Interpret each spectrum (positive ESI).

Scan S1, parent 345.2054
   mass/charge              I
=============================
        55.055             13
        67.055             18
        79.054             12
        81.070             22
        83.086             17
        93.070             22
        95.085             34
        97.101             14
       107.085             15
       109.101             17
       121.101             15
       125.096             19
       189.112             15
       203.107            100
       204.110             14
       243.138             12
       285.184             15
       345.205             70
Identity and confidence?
Ion formula C21H29O4+; adduct and structure open. Likely class: Prenol lipids. Confidence 1.00. Retention 4.9 min.
Annotated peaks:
55.055 C4H7+
67.055 C5H7+
79.054 C6H7+
81.070 C6H9+
83.086 C6H11+
93.070 C7H9+
95.085 C7H11+
97.101 C7H13+
107.085 C8H11+
109.101 C8H13+
121.101 C9H13+
125.096 C8H13O+
189.112 C9H17O4+ loss of C12H12
203.107 C13H15O2+ loss of C8H14O2
243.138 C16H19O2+ loss of C5H10O2
285.184 C19H25O2+ loss of C2H4O2
345.205 precursor

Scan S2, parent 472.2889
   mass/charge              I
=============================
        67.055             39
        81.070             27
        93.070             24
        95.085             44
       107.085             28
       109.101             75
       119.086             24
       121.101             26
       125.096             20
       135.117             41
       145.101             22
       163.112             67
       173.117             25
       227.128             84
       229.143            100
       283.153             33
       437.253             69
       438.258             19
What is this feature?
Likely formula C24H38O8 ([M+NH4]+, ion C24H42NO8+). Confidence 0.92. Retention 4.7 min.
Annotated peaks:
67.055 C5H7+
81.070 C6H9+
93.070 C7H9+
95.085 C7H11+
107.085 C8H11+
109.101 C8H13+
119.086 C9H11+
121.101 C9H13+
125.096 C8H13O+
135.117 C10H15+
145.101 C11H13+
163.112 C11H15O+
173.117 C9H17O3+
227.128 C12H19O4+
229.143 C12H21O4+
283.153 C15H23O5+ loss of C9H19NO3
437.253 C24H37O7+ loss of H2O + NH3

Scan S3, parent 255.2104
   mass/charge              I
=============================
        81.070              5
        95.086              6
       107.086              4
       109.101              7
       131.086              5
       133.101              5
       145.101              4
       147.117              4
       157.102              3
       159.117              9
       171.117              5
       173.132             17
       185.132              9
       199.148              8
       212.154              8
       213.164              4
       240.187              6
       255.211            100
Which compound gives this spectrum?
Ion formula C19H27+; adduct and structure open. Confidence 1.00. Retention 4.8 min.
Annotated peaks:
81.070 C6H9+ loss of C13H18
95.086 C7H11+ loss of C12H16
107.086 C8H11+ loss of C11H16
109.101 C8H13+ loss of C11H14
131.086 C10H11+ loss of C9H16
133.101 C10H13+ loss of C9H14
145.101 C11H13+ loss of C8H14
147.117 C11H15+ loss of C8H12
157.102 C12H13+ loss of C7H14
159.117 C12H15+ loss of C7H12
171.117 C13H15+ loss of C6H12
173.132 C13H17+ loss of C6H10
185.132 C14H17+ loss of C5H10
199.148 C15H19+ loss of C4H8
213.164 C16H21+ loss of C3H6
240.187 C18H24+•
255.211 precursor

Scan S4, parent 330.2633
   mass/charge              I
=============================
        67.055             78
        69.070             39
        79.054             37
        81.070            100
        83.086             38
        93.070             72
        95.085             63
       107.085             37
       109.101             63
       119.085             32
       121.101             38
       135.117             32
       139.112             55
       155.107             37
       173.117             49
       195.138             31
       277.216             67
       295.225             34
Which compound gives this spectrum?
Likely formula C18H32O4 ([M+NH4]+, ion C18H36NO4+). Confidence 0.99. Retention 4.9 min.
Annotated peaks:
67.055 C5H7+
69.070 C5H9+
79.054 C6H7+
81.070 C6H9+
83.086 C6H11+
93.070 C7H9+
95.085 C7H11+
107.085 C8H11+
109.101 C8H13+
119.085 C9H11+
121.101 C9H13+
135.117 C10H15+ loss of C8H21NO4
139.112 C9H15O+ loss of C9H21NO3
155.107 C9H15O2+ loss of C9H21NO2
173.117 C9H17O3+ loss of C9H19NO
277.216 C18H29O2+ loss of 2 H2O + NH3
295.225 C18H31O3+ loss of H2O + NH3

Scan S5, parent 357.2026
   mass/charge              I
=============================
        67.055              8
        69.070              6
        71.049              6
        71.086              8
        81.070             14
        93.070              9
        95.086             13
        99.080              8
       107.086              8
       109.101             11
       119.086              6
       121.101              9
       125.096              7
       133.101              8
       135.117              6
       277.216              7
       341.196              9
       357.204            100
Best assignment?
Likely formula C20H30O4 ([M+Na]+, ion C20H30NaO4+). Confidence 0.96. Retention 5.0 min.
Annotated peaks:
67.055 C5H7+
69.070 C5H9+
71.049 C4H7O+
71.086 C5H11+
81.070 C6H9+
93.070 C7H9+
95.086 C7H11+
99.080 C6H11O+
107.086 C8H11+
109.101 C8H13+
119.086 C9H11+
121.101 C9H13+
125.096 C8H13O+
133.101 C10H13+
135.117 C10H15+
277.216 C18H29O2+ loss of C2HNaO2
357.204 precursor

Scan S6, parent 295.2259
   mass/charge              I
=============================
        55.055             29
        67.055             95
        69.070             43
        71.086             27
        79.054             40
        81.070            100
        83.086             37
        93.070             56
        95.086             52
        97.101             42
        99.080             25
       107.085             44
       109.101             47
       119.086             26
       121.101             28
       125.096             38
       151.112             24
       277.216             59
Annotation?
Ion formula C18H31O3+; adduct and structure open. Confidence 1.00. Retention 4.8 min.
Annotated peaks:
55.055 C4H7+
67.055 C5H7+
69.070 C5H9+
71.086 C5H11+
79.054 C6H7+
81.070 C6H9+
83.086 C6H11+
93.070 C7H9+
95.086 C7H11+
97.101 C7H13+ loss of C11H18O3
99.080 C6H11O+ loss of C12H20O2
107.085 C8H11+ loss of C10H20O3
109.101 C8H13+ loss of C10H18O3
119.086 C9H11+ loss of C9H20O3
121.101 C9H13+ loss of C9H18O3
125.096 C8H13O+ loss of C10H18O2
151.112 C10H15O+ loss of C8H16O2
277.216 C18H29O2+ loss of H2O

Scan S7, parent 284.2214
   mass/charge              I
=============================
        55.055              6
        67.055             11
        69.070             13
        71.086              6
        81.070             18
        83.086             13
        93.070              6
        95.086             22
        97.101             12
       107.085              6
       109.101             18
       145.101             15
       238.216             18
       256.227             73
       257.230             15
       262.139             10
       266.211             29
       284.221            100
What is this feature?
Ion formula C16H30NO3+; adduct and structure open. Confidence 0.96. Retention 4.7 min.
Annotated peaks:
55.055 C4H7+
67.055 C5H7+
69.070 C5H9+
71.086 C5H11+
81.070 C6H9+
83.086 C6H11+
93.070 C7H9+ loss of C9H21NO3
95.086 C7H11+ loss of C9H19NO3
97.101 C7H13+ loss of C9H17NO3
107.085 C8H11+ loss of C8H19NO3
109.101 C8H13+ loss of C8H17NO3
145.101 C11H13+ loss of C5H17NO3
238.216 C15H28NO+ loss of CH2O2
256.227 C15H30NO2+ loss of CO
266.211 C16H28NO2+ loss of H2O
284.221 precursor

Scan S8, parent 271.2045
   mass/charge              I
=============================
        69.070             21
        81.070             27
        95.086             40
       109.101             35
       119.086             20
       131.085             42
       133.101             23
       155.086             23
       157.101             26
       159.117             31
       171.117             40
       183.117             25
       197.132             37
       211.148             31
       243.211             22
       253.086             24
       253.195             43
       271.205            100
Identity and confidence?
Ion formula C19H27O+; adduct and structure open. Confidence 1.00. Retention 5.0 min.
Annotated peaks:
69.070 C5H9+
81.070 C6H9+ loss of C13H18O
95.086 C7H11+ loss of C12H16O
109.101 C8H13+ loss of C11H14O
119.086 C9H11+ loss of C10H16O
131.085 C10H11+ loss of C9H16O
133.101 C10H13+ loss of C9H14O
155.086 C12H11+ loss of C7H16O
157.101 C12H13+ loss of C7H14O
159.117 C12H15+ loss of C7H12O
171.117 C13H15+ loss of C6H12O
183.117 C14H15+ loss of C5H12O
197.132 C15H17+ loss of C4H10O
211.148 C16H19+ loss of C3H8O
243.211 C18H27+ loss of CO
253.195 C19H25+ loss of H2O
271.205 precursor

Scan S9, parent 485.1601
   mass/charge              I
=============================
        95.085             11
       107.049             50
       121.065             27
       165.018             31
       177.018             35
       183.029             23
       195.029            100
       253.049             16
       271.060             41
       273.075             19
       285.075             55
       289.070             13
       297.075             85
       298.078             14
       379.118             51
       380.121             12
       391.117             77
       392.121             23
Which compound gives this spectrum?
Likely formula C29H24O7 ([M+H]+, ion C29H25O7+). Confidence 0.97. Retention 5.0 min.
Annotated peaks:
95.085 C7H11+
107.049 C7H7O+
121.065 C8H9O+
165.018 C8H5O4+
177.018 C9H5O4+
183.029 C8H7O5+
195.029 C9H7O5+
253.049 C15H9O4+
271.060 C15H11O5+
273.075 C15H13O5+
285.075 C16H13O5+
289.070 C15H13O6+ loss of C14H12O
297.075 C17H13O5+ loss of C12H12O2
379.118 C22H19O6+ loss of C7H6O
391.117 C23H19O6+ loss of C6H6O

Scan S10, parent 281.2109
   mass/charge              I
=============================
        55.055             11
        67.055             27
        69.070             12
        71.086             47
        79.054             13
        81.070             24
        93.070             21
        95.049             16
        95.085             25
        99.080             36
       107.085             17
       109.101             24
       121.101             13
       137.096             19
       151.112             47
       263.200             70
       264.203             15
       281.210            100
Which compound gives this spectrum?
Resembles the [M+H-H2O]+ spectrum of FA 18:1;O2 (m/z 297.2424); the precursor differs by -CH4. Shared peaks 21, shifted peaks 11. Ion formula C17H29O3+. The formula is firmer than the structure. Retention 4.9 min.
Annotated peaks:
55.055 C4H7+
67.055 C5H7+
69.070 C5H9+
71.086 C5H11+
79.054 C6H7+
81.070 C6H9+
93.070 C7H9+ loss of C10H20O3
95.085 C7H11+ loss of C10H18O3
99.080 C6H11O+ loss of C11H18O2
107.085 C8H11+ loss of C9H18O3
109.101 C8H13+ loss of C9H16O3
121.101 C9H13+ loss of C8H16O3
137.096 C9H13O+ loss of C8H16O2
151.112 C10H15O+ loss of C7H14O2
263.200 C17H27O2+ loss of H2O
281.210 precursor

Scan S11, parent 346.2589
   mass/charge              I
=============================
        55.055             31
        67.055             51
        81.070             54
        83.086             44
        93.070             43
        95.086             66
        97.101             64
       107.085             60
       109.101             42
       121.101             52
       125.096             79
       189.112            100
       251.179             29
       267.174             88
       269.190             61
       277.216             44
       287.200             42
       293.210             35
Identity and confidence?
Ion formula C18H36NO5+; adduct and structure open. Confidence 0.91. Retention 4.8 min.
Annotated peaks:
55.055 C4H7+
67.055 C5H7+
81.070 C6H9+
83.086 C6H11+
93.070 C7H9+
95.086 C7H11+
97.101 C7H13+
107.085 C8H11+
109.101 C8H13+
121.101 C9H13+
125.096 C8H13O+
189.112 C9H17O4+ loss of C9H19NO
293.210 C18H29O3+ loss of 2 H2O + NH3

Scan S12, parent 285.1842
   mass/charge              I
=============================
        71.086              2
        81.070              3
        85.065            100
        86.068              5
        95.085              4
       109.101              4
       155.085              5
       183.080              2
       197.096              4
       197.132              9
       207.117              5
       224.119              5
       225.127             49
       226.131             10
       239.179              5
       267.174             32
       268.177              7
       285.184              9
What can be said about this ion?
Ion formula C19H25O2+; adduct and structure open. Confidence 1.00. Retention 5.0 min.
Annotated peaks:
85.065 C5H9O+
95.085 C7H11+ loss of C12H14O2
155.085 C12H11+ loss of C7H14O2
197.132 C15H17+ loss of C4H8O2
207.117 C16H15+ loss of C3H10O2
225.127 C16H17O+ loss of C3H8O
239.179 C18H23+ loss of CH2O2
267.174 C19H23O+ loss of H2O
285.184 precursor

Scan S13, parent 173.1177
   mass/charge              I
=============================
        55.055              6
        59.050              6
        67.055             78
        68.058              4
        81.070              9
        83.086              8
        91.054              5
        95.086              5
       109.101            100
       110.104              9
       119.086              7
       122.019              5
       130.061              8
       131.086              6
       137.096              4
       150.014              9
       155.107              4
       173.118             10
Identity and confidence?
Likely formula C9H16O3 ([M+H]+, ion C9H17O3+). Confidence 0.96. Retention 4.8 min.
Annotated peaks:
55.055 C4H7+ loss of C5H10O3
59.050 C3H7O+ loss of C6H10O2
67.055 C5H7+ loss of C4H10O3
81.070 C6H9+ loss of C3H8O3
83.086 C6H11+ loss of C3H6O3
91.054 C7H7+ loss of C2H10O3
95.086 C7H11+ loss of C2H6O3
109.101 C8H13+ loss of CH2O2 + H2O
119.086 C9H11+ loss of 3 H2O
137.096 C9H13O+ loss of 2 H2O
155.107 C9H15O2+ loss of H2O
173.118 precursor

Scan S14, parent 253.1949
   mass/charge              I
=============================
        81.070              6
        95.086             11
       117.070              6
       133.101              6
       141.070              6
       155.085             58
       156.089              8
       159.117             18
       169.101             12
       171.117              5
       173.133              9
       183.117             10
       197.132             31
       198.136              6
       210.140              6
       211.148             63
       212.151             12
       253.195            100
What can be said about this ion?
Ion formula C19H25+; adduct and structure open. Confidence 1.00. Retention 5.0 min.
Annotated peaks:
81.070 C6H9+ loss of C13H16
95.086 C7H11+ loss of C12H14
117.070 C9H9+ loss of C10H16
133.101 C10H13+ loss of C9H12
141.070 C11H9+ loss of C8H16
155.085 C12H11+ loss of C7H14
159.117 C12H15+ loss of C7H10
169.101 C13H13+ loss of C6H12
171.117 C13H15+ loss of C6H10
173.133 C13H17+ loss of C6H8
183.117 C14H15+ loss of C5H10
197.132 C15H17+ loss of C4H8
211.148 C16H19+ loss of C3H6
253.195 precursor

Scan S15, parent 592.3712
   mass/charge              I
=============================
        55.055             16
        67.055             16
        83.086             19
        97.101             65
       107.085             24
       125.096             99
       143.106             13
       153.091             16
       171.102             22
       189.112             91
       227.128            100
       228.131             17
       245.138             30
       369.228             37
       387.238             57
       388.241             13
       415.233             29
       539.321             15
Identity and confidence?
Likely formula C29H50O11 ([M+NH4]+, ion C29H54NO11+). Confidence 1.00. Retention 4.8 min.
Annotated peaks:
55.055 C4H7+
67.055 C5H7+
83.086 C6H11+
97.101 C7H13+
107.085 C8H11+
125.096 C8H13O+
143.106 C8H15O2+
153.091 C9H13O2+
171.102 C9H15O3+
189.112 C9H17O4+
227.128 C12H19O4+
245.138 C12H21O5+
369.228 C20H33O6+
387.238 C20H35O7+
415.233 C21H35O8+ loss of C8H19NO3
539.321 C29H47O9+ loss of 2 H2O + NH3

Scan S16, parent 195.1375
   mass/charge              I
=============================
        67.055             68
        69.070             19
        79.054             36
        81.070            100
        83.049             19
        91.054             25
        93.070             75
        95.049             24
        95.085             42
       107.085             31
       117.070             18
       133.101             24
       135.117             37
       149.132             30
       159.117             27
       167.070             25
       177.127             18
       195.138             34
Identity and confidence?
Ion formula C12H19O2+; adduct and structure open. Confidence 1.00. Retention 4.9 min.
Annotated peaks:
67.055 C5H7+ loss of C7H12O2
69.070 C5H9+ loss of C7H10O2
79.054 C6H7+ loss of C6H12O2
81.070 C6H9+ loss of C6H10O2
83.049 C5H7O+ loss of C7H12O
91.054 C7H7+ loss of C5H12O2
93.070 C7H9+ loss of C5H10O2
95.049 C6H7O+ loss of C6H12O
95.085 C7H11+ loss of C5H8O2
107.085 C8H11+ loss of C4H8O2
117.070 C9H9+ loss of C3H10O2
133.101 C10H13+ loss of C2H6O2
135.117 C10H15+ loss of C2H4O2
149.132 C11H17+ loss of CH2O2
159.117 C12H15+ loss of 2 H2O
177.127 C12H17O+ loss of H2O
195.138 precursor

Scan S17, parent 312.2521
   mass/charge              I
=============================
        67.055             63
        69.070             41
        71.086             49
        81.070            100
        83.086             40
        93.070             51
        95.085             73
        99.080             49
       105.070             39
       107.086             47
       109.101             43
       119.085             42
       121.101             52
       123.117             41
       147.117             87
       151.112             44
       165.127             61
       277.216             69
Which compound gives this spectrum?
Ion formula C18H34NO3+; adduct and structure open. Confidence 1.00. Retention 4.8 min.
Annotated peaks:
67.055 C5H7+
69.070 C5H9+
71.086 C5H11+
81.070 C6H9+
83.086 C6H11+
93.070 C7H9+
95.085 C7H11+
99.080 C6H11O+
105.070 C8H9+
107.086 C8H11+
109.101 C8H13+
119.085 C9H11+ loss of C9H23NO3
121.101 C9H13+ loss of C9H21NO3
123.117 C9H15+ loss of C9H19NO3
147.117 C11H15+ loss of C7H19NO3
151.112 C10H15O+ loss of C8H19NO2
165.127 C11H17O+ loss of C7H17NO2
277.216 C18H29O2+ loss of H2O + NH3

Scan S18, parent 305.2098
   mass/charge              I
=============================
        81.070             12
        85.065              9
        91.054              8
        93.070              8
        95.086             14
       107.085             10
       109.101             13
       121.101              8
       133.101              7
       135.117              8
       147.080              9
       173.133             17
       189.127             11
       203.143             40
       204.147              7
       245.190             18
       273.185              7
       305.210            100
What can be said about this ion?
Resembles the [M+H-H2O]+ spectrum of Walleminone (C=C1CC(O)C(O)C(C)C(=O)CC2C1CC2(C)C, m/z 235.1693); the precursor differs by +C4H6O. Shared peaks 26, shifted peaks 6. That gives C19H29O3+. The link is tentative. Retention 5.0 min.
Annotated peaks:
81.070 C6H9+
91.054 C7H7+
93.070 C7H9+
95.086 C7H11+
107.085 C8H11+ loss of C11H18O3
109.101 C8H13+ loss of C11H16O3
121.101 C9H13+ loss of C10H16O3
133.101 C10H13+ loss of C9H16O3
135.117 C10H15+ loss of C9H14O3
147.080 C10H11O+ loss of C9H18O2
173.133 C13H17+ loss of C6H12O3
189.127 C13H17O+ loss of C6H12O2
203.143 C14H19O+ loss of C5H10O2
245.190 C17H25O+ loss of C2H4O2
305.210 precursor

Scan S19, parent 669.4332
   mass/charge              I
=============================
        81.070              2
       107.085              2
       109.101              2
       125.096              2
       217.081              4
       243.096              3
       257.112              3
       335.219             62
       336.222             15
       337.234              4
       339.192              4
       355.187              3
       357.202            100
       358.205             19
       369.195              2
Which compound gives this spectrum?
No annotation. Retention 4.9 min.

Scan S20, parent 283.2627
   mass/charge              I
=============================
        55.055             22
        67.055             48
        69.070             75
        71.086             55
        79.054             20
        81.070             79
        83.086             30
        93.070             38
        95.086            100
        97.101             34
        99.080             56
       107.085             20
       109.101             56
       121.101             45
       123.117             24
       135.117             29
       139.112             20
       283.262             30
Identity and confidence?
Likely formula C18H34O2 ([M+H]+, ion C18H35O2+). Confidence 0.81. Retention 4.9 min.
Annotated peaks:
55.055 C4H7+
67.055 C5H7+
69.070 C5H9+
71.086 C5H11+
79.054 C6H7+
81.070 C6H9+
83.086 C6H11+
93.070 C7H9+ loss of C11H26O2
95.086 C7H11+ loss of C11H24O2
97.101 C7H13+ loss of C11H22O2
99.080 C6H11O+ loss of C12H24O
107.085 C8H11+ loss of C10H24O2
109.101 C8H13+ loss of C10H22O2
121.101 C9H13+ loss of C9H22O2
123.117 C9H15+ loss of C9H20O2
135.117 C10H15+ loss of C8H20O2
139.112 C9H15O+ loss of C9H20O
283.262 precursor

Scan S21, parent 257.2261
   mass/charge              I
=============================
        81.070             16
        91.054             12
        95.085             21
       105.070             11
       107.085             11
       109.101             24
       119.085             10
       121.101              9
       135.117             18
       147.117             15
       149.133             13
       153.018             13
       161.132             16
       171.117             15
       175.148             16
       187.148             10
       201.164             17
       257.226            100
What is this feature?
Ion formula C19H29+; adduct and structure open. Confidence 1.00. Retention 4.9 min.
Annotated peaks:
81.070 C6H9+ loss of C13H20
91.054 C7H7+ loss of C12H22
95.085 C7H11+ loss of C12H18
105.070 C8H9+ loss of C11H20
107.085 C8H11+ loss of C11H18
109.101 C8H13+ loss of C11H16
119.085 C9H11+ loss of C10H18
121.101 C9H13+ loss of C10H16
135.117 C10H15+ loss of C9H14
147.117 C11H15+ loss of C8H14
149.133 C11H17+ loss of C8H12
161.132 C12H17+ loss of C7H12
171.117 C13H15+ loss of C6H14
175.148 C13H19+ loss of C6H10
187.148 C14H19+ loss of C5H10
201.164 C15H21+ loss of C4H8
257.226 precursor
Structure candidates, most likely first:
Androstane-3,17-diol, CC12CCC3C(CCC4CC(O)CCC43C)C1CCC2O as [M+H-2H2O]+ 0.16
CC12CCCC1C1CC=C3CC(O)CCC3(C)C1CC2 as [M+H-H2O]+ 0.09
CC12CCCC=C1CCC1C2CCC2(C)C(O)CCC12 as [M+H-H2O]+ 0.09
not listed 0.66

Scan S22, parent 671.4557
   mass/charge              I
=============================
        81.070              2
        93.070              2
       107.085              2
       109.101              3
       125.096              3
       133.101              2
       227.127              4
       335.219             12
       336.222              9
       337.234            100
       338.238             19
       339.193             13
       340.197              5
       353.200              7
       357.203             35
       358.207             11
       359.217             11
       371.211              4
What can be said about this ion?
Unassigned. Retention 4.8 min.

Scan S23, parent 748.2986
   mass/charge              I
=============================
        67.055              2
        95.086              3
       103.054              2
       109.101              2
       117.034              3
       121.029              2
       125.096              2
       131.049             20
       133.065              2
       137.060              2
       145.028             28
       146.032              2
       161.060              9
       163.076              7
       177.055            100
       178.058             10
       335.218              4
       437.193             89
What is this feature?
Likely formula C40H42O13 ([M+NH4]+, ion C40H46NO13+). Confidence 0.92. Retention 4.8 min.
Annotated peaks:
131.049 C9H7O+
145.028 C9H5O2+
161.060 C10H9O2+
163.076 C10H11O2+
177.055 C10H9O3+
437.193 C26H29O6+
Structure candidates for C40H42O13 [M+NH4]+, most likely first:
Erythro-carolignan E, COc1cc(C=CC(=O)OCCCc2ccc(OC(COC(=O)C=Cc3ccc(O)c(OC)c3)C(O)c3ccc(O)c(OC)c3)c(OC)c2)ccc1O 0.49
COc1ccc(C(O)C(COC(=O)C=Cc2ccc(O)c(OC)c2)Oc2ccc(CCCOC(=O)C=Cc3ccc(O)c(OC)c3)cc2OC)cc1O 0.04
not listed 0.47

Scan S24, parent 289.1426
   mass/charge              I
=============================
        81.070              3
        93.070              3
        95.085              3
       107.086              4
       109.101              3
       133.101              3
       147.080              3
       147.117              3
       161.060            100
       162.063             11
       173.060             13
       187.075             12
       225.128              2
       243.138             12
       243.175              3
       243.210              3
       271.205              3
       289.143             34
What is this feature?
Likely formula C17H20O4 ([M+H]+, ion C17H21O4+). Confidence 0.96. Retention 4.7 min.
Annotated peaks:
107.086 C8H11+ loss of C9H10O4
161.060 C10H9O2+ loss of C7H12O2
173.060 C11H9O2+ loss of C6H12O2
187.075 C12H11O2+ loss of C5H10O2
243.138 C16H19O2+ loss of CH2O2
289.143 precursor
Structure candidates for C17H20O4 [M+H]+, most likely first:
CC1(C(=O)O)CCCC2(C)c3ccc(O)cc3C(=O)CC12 0.44
not listed 0.56

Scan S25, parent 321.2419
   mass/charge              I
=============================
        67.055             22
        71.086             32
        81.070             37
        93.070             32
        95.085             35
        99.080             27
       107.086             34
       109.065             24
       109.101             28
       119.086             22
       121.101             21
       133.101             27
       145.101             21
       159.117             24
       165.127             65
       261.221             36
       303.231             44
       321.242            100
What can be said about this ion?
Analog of FA 20:3; mass difference +13.9793, +O -H2. (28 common, 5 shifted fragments) Formula C20H32O3, [M+H]+. The link is tentative. Retention 4.9 min.
Annotated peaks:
67.055 C5H7+
71.086 C5H11+
81.070 C6H9+
93.070 C7H9+
95.085 C7H11+
107.086 C8H11+
109.065 C7H9O+
109.101 C8H13+
119.086 C9H11+
121.101 C9H13+
133.101 C10H13+ loss of C10H20O3
145.101 C11H13+ loss of C9H20O3
159.117 C12H15+ loss of C8H18O3
165.127 C11H17O+ loss of C9H16O2
261.221 C18H29O+ loss of C2H4O2
303.231 C20H31O2+ loss of H2O
321.242 precursor

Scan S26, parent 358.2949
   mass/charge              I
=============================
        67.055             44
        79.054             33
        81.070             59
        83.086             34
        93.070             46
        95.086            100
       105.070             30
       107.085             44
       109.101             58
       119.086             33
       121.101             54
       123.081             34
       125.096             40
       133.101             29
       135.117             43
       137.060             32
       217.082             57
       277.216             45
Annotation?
Ion formula C20H40NO4+; adduct and structure open. Confidence 0.99. Retention 4.7 min.
Annotated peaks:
67.055 C5H7+
79.054 C6H7+
81.070 C6H9+
83.086 C6H11+
93.070 C7H9+
95.086 C7H11+
105.070 C8H9+
107.085 C8H11+
109.101 C8H13+
119.086 C9H11+
121.101 C9H13+
123.081 C8H11O+
125.096 C8H13O+
133.101 C10H13+
135.117 C10H15+
137.060 C8H9O2+
277.216 C18H29O2+ loss of C2H11NO2

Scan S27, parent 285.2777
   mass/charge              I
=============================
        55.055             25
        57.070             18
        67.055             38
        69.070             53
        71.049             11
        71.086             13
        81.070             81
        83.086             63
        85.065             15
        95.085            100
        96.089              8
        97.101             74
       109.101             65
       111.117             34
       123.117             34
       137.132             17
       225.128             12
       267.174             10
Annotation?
Ion formula C18H37O2+; adduct and structure open. Confidence 1.00. Retention 4.8 min.
Annotated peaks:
55.055 C4H7+
57.070 C4H9+
67.055 C5H7+
69.070 C5H9+
71.049 C4H7O+
71.086 C5H11+
81.070 C6H9+
83.086 C6H11+
85.065 C5H9O+
95.085 C7H11+ loss of C11H26O2
97.101 C7H13+ loss of C11H24O2
109.101 C8H13+ loss of C10H24O2
111.117 C8H15+ loss of C10H22O2
123.117 C9H15+ loss of C9H22O2
137.132 C10H17+ loss of C8H20O2

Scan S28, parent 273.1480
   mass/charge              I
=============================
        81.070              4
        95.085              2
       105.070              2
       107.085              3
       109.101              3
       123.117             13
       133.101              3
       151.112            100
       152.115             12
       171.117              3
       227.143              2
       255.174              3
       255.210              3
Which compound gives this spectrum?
Likely formula C17H20O3 ([M+H]+, ion C17H21O3+). Confidence 0.93. Retention 4.9 min.
Annotated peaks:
81.070 C6H9+ loss of C11H12O3
123.117 C9H15+ loss of C8H6O3
151.112 C10H15O+ loss of C7H6O2
Structure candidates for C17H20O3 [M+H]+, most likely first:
(4,7,7-trimethyl-5-oxo-2-bicyclo[2.2.1]heptanyl) benzoate, CC12CC(OC(=O)c3ccccc3)C(CC1=O)C2(C)C 0.07
CC12CCC(C(OC(=O)c3ccccc3)C1=O)C2(C)C (in silico) 0.06
CC12CCC(CC1=O)C2(C)COC(=O)c1ccccc1 0.05
CC1(C)C2CCC1(COC(=O)c1ccccc1)C(=O)C2 0.05
not listed 0.77

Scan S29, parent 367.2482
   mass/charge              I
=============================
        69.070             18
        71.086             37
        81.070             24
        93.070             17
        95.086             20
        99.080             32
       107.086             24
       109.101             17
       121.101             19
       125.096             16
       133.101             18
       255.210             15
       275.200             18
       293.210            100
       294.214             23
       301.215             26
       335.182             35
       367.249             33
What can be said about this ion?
Ion formula C21H35O5+; adduct and structure open. Confidence 0.96. Retention 4.9 min.
Annotated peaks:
69.070 C5H9+
71.086 C5H11+
81.070 C6H9+
93.070 C7H9+
95.086 C7H11+
99.080 C6H11O+
107.086 C8H11+
109.101 C8H13+
121.101 C9H13+
125.096 C8H13O+
133.101 C10H13+
255.210 C19H27+ loss of C2H8O5
275.200 C18H27O2+ loss of C3H8O3
293.210 C18H29O3+ loss of C3H6O2
301.215 C20H29O2+ loss of CH6O3
367.249 precursor

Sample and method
Sample origin: Mus musculus
Instrument: Q Exactive
Preparation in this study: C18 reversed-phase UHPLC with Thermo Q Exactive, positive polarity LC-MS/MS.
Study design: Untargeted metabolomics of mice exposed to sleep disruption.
Treatment: sleep disruption (group not specified)
Method: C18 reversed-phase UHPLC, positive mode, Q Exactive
Strain: C57BL/6N
Study: ONR MouseStudy
MassIVE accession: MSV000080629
